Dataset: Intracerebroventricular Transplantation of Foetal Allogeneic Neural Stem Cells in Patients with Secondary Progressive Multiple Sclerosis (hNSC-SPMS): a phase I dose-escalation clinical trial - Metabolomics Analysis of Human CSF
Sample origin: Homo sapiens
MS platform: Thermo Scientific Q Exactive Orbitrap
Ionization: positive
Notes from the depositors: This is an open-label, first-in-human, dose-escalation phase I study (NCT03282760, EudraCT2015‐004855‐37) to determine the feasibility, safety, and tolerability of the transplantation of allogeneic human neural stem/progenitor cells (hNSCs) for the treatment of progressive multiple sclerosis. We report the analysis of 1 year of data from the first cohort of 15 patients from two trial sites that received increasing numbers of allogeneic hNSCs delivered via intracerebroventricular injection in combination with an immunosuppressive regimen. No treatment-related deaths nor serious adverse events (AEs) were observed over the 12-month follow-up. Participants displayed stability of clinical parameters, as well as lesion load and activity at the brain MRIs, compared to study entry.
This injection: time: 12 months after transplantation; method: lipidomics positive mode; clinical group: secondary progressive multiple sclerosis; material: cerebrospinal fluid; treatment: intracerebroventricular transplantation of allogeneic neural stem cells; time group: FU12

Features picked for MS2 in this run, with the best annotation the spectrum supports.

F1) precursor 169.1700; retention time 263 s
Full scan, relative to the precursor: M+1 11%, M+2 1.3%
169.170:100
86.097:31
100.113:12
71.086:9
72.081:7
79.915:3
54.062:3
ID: Composition C10H21N2+; not identified further. Estimated probability 0.99.

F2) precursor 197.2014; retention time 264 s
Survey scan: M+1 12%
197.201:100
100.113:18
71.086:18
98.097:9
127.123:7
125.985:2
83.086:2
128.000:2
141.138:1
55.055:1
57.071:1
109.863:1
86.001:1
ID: Peaks explained: 141.138 C8H17N2+, 127.123 C7H15N2+, 100.113 C6H14N+, 98.097 C6H12N+, 83.086 C6H11+, 71.086 C5H11+. Composition C12H25N2+; not identified further. Estimated probability 0.99.

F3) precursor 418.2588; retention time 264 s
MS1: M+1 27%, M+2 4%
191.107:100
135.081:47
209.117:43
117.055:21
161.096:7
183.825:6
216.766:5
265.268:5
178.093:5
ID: C24H36NO5+; most likely C24H32O5 as [M+NH4]+. No structure assigned. Class: Benzene and substituted derivatives. Estimated probability 0.98.
Candidates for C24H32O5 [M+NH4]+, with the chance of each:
- CCCOCC(O)COc1ccc(C(C)(C)c2ccc(OCC3CO3)cc2)cc1 (27%)
- CC(C)OCC(O)COc1ccc(C(C)(C)c2ccc(OCC3CO3)cc2)cc1 (in silico) (16%)
- other (57%)

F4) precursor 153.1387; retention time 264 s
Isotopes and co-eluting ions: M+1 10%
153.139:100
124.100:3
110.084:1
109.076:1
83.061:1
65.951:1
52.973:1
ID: Fragments: 109.076 C6H9N2+, 83.061 C4H7N2+. Composition C9H17N2+; not identified further. Estimated probability 1.00.

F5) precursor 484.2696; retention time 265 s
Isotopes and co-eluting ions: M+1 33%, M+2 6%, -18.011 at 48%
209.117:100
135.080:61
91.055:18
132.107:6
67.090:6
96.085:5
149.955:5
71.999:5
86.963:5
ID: Assigned ions: 209.117 C12H17O3+, 135.080 C9H11O+, 91.055 C7H7+. C28H38NO6+; most likely C28H34O6 as [M+NH4]+. No structure assigned. Estimated probability 0.98.
Candidates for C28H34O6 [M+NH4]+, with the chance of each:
- CC(C)(c1ccc(OCC(O)CO)cc1)c1ccc(OCC(O)COCc2ccccc2)cc1 (in silico) (22%)
- other (78%)
